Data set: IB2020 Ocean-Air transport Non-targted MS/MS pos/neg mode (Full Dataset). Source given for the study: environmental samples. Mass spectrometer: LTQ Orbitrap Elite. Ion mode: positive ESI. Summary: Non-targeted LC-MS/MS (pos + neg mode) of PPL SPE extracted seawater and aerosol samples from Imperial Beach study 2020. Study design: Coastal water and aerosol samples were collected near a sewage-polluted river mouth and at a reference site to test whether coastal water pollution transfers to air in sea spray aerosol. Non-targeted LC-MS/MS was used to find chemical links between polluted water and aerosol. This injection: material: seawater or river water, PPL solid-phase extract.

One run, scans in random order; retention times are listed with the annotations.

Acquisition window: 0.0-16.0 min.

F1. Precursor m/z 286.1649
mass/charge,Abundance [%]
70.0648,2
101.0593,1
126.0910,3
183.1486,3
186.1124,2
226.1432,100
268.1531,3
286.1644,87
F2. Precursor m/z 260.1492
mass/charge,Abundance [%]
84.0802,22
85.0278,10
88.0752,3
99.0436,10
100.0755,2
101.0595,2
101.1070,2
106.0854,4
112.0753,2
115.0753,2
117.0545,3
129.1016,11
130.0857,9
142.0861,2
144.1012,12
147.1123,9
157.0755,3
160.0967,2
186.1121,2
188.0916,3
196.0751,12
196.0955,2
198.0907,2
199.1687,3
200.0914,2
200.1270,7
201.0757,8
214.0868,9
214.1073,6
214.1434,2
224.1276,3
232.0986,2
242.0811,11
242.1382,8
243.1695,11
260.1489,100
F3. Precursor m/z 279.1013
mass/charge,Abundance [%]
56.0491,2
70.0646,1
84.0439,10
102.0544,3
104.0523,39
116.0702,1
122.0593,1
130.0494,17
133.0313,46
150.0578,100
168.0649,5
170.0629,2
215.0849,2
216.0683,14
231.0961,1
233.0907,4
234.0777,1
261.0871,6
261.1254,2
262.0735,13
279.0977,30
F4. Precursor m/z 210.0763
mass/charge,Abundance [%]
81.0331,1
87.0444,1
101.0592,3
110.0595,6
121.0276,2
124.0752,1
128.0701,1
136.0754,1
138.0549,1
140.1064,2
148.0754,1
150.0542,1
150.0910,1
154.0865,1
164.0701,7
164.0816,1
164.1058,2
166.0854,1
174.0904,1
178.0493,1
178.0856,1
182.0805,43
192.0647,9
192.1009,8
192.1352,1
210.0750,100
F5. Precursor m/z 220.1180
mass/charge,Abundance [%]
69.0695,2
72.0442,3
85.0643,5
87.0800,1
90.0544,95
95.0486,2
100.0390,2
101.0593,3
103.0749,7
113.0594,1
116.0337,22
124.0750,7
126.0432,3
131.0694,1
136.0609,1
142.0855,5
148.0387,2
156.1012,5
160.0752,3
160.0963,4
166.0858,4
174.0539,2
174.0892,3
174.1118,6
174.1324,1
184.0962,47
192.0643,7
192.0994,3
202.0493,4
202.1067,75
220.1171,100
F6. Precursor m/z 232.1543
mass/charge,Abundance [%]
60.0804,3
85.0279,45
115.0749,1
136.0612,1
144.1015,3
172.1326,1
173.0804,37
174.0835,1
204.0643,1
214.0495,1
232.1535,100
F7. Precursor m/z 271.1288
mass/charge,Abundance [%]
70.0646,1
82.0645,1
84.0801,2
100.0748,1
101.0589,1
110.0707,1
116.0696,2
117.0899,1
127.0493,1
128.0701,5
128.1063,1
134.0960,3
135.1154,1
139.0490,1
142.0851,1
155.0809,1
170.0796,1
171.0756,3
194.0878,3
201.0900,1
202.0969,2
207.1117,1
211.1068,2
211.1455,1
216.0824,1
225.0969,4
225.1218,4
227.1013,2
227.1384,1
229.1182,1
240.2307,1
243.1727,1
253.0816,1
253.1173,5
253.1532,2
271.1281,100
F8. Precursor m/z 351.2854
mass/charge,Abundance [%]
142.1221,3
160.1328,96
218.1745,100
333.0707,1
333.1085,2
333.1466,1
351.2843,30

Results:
F1 (286.1649): Composition C14H24NO5+; not identified further. Elutes at 1.3 min.
Peak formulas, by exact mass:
- m/z 286.1644 C14H24NO5+ precursor
- m/z 226.1432 C12H20NO3+ (C2H4O2 lost)
F2 (260.1492): Lipid: CAR 5:1;O (C12H21NO5, [M+H]+). Elutes at 1.0 min.
Peak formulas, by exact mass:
- m/z 260.1489 C12H22NO5+ precursor
- m/z 242.1382 C12H20NO4+ (H2O lost)
- m/z 224.1276 C12H18NO3+ (2 H2O lost)
- m/z 214.1434 C11H20NO3+ (CH2O2 lost)
- m/z 214.1073 C10H16NO4+ (C2H6O lost)
- m/z 201.0757 C9H13O5+ (C3H9N lost)
- m/z 200.1270 C10H18NO3+ (C2H4O2 lost)
- m/z 200.0914 C9H14NO4+ (C3H8O lost)
- m/z 196.0955 C10H14NO3+ (C2H8O2 lost)
- m/z 188.0916 C8H14NO4+ (C4H8O lost)
- m/z 186.1121 C9H16NO3+ (C3H6O2 lost)
- m/z 160.0967 C7H14NO3+ (C5H8O2 lost)
- m/z 144.1012 C7H14NO2+ (C5H8O3 lost)
- m/z 142.0861 C7H12NO2+ (C5H10O3 lost)
- m/z 130.0857 C6H12NO2+ (C6H10O3 lost)
- m/z 117.0545 C5H9O3+ (C7H13NO2 lost)
- m/z 115.0753 C6H11O2+ (C6H11NO3 lost)
- m/z 112.0753 C6H10NO+ (C6H12O4 lost)
- m/z 106.0854 C4H12NO2+ (C8H10O3 lost)
- m/z 101.0595 C5H9O2+ (C7H13NO3 lost)
- m/z 100.0755 C5H10NO+ (C7H12O4 lost)
- m/z 99.0436 C5H7O2+ (C7H15NO3 lost)
- m/z 88.0752 C4H10NO+ (C8H12O4 lost)
- m/z 85.0278 C4H5O2+ (C8H17NO3 lost)
- m/z 84.0802 C5H10N+ (C7H12O5 lost)
F3 (279.1013): Putatively gamma-Glutamylmethionine (C10H18N2O5S, [M+H]+): CSCCC(NC(=O)CCC(N)C(=O)O)C(=O)O. Class: Organic acids and derivatives / Carboxylic acids and derivatives. Elutes at 1.2 min.
Peak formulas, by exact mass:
- m/z 279.0977 C10H19N2O5S+ precursor
- m/z 262.0735 C10H16NO5S+ (NH3 lost)
- m/z 216.0683 C9H14NO3S+ (CH5NO2 lost)
- m/z 170.0629 C8H12NOS+ (C2H7NO4 lost)
- m/z 168.0649 C8H10NO3+ (C2H9NO2S lost)
- m/z 150.0578 C5H12NO2S+ (C5H7NO3 lost)
- m/z 133.0313 C5H9O2S+ (C5H10N2O3 lost)
- m/z 130.0494 C5H8NO3+ (C5H11NO2S lost)
- m/z 122.0593 C7H8NO+ (C3H11NO4S lost)
- m/z 104.0523 C4H10NS+ (C6H9NO5 lost)
- m/z 102.0544 C4H8NO2+ (C6H11NO3S lost)
- m/z 84.0439 C4H6NO+ (C6H13NO4S lost)
- m/z 56.0491 C3H6N+
F4 (210.0763): Likely formula C10H11NO4 ([M+H]+, ion C10H12NO4+). Elutes at 1.2 min.
Peak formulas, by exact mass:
- m/z 210.0750 C10H12NO4+ precursor
- m/z 192.0647 C10H10NO3+ (H2O lost)
- m/z 182.0805 C9H12NO3+ (CO lost)
- m/z 164.0701 C9H10NO2+ (CH2O2 lost)
- m/z 110.0595 C6H8NO+ (C4H4O3 lost)
- m/z 101.0592 C5H9O2+ (C5H3NO2 lost)
F5 (220.1180): [M+H]+, C9H17NO5, CC(C)(CO)C(O)C(=O)NCCC(=O)O, pantothenic acid [level 2]. Compound class: Organooxygen compounds. Elutes at 1.6 min.
Peak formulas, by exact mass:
- m/z 220.1171 C9H18NO5+ precursor
- m/z 202.1067 C9H16NO4+ (H2O lost)
- m/z 184.0962 C9H14NO3+ (2 H2O lost)
- m/z 174.1118 C8H16NO3+ (CH2O2 lost)
- m/z 166.0858 C9H12NO2+ (3 H2O lost)
- m/z 160.0963 C7H14NO3+ (C2H4O2 lost)
- m/z 156.1012 C8H14NO2+ (CH2O2 + H2O lost)
- m/z 142.0855 C7H12NO2+ (C2H6O3 lost)
- m/z 131.0694 C6H11O3+ (C3H7NO2 lost)
- m/z 124.0750 C7H10NO+ (C2H8O4 lost)
- m/z 116.0337 C4H6NO3+ (C5H12O2 lost)
- m/z 113.0594 C6H9O2+ (C3H9NO3 lost)
- m/z 103.0749 C5H11O2+ (C4H7NO3 lost)
- m/z 100.0390 C4H6NO2+ (C5H12O3 lost)
- m/z 95.0486 C6H7O+ (C3H11NO4 lost)
- m/z 90.0544 C3H8NO2+ (C6H10O3 lost)
- m/z 87.0800 C5H11O+ (C4H7NO4 lost)
- m/z 85.0643 C5H9O+ (C4H9NO4 lost)
- m/z 72.0442 C3H6NO+ (C6H12O4 lost)
- m/z 69.0695 C5H9+ (C4H9NO5 lost)
F6 (232.1543): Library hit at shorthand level: CAR 4:0 | C11H21NO4 | [M+H]+. Class: acylcarnitine. Elutes at 1.8 min.
Peak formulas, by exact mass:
- m/z 232.1535 C11H22NO4+ precursor
- m/z 173.0804 C8H13O4+ (C3H9N lost)
- m/z 144.1015 C7H14NO2+ (C4H8O2 lost)
- m/z 85.0279 C4H5O2+ (C7H17NO2 lost)
- m/z 60.0804 C3H10N+ (C8H12O4 lost)
F7 (271.1288): Composition C12H19N2O5+; not identified further. Class: Carboxylic acids and derivatives. Elutes at 0.9 min.
Peak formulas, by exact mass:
- m/z 271.1281 C12H19N2O5+ precursor
- m/z 253.1173 C12H17N2O4+ (H2O lost)
- m/z 229.1182 C10H17N2O4+ (C2H2O lost)
- m/z 227.1384 C11H19N2O3+ (CO2 lost)
- m/z 227.1013 C10H15N2O4+ (C2H4O lost)
- m/z 225.1218 C11H17N2O3+ (CH2O2 lost)
- m/z 211.1068 C10H15N2O3+ (C2H4O2 lost)
- m/z 207.1117 C11H15N2O2+ (CH2O2 + H2O lost)
- m/z 171.0756 C7H11N2O3+ (C5H8O2 lost)
- m/z 170.0796 C8H12NO3+ (C4H7NO2 lost)
- m/z 155.0809 C7H11N2O2+ (C5H8O3 lost)
- m/z 142.0851 C7H12NO2+ (C5H7NO3 lost)
- m/z 139.0490 C6H7N2O2+ (C6H12O3 lost)
- m/z 135.1154 C10H15+ (C2H4N2O5 lost)
- m/z 134.0960 C9H12N+ (C3H7NO5 lost)
- m/z 128.1063 C7H14NO+ (C5H5NO4 lost)
- m/z 128.0701 C6H10NO2+ (C6H9NO3 lost)
- m/z 127.0493 C5H7N2O2+ (C7H12O3 lost)
- m/z 117.0899 C6H13O2+ (C6H6N2O3 lost)
- m/z 116.0696 C5H10NO2+ (C7H9NO3 lost)
- m/z 101.0589 C5H9O2+ (C7H10N2O3 lost)
- m/z 100.0748 C5H10NO+ (C7H9NO4 lost)
- m/z 84.0801 C5H10N+ (C7H9NO5 lost)
- m/z 82.0645 C5H8N+ (C7H11NO5 lost)
- m/z 70.0646 C4H8N+
F8 (351.2854): Likely formula C17H38N2O5 ([M+H]+, ion C17H39N2O5+). Elutes at 1.4 min.
Peak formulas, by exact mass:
- m/z 351.2843 C17H39N2O5+ precursor
- m/z 218.1745 C11H24NO3+ (C6H15NO2 lost)
- m/z 160.1328 C8H18NO2+ (C9H21NO3 lost)
Candidates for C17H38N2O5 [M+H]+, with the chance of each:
- CC(O)COC(C)CN(CCN(CC(C)O)CC(C)O)CC(C)O, p=57%
- none of these, p=43%
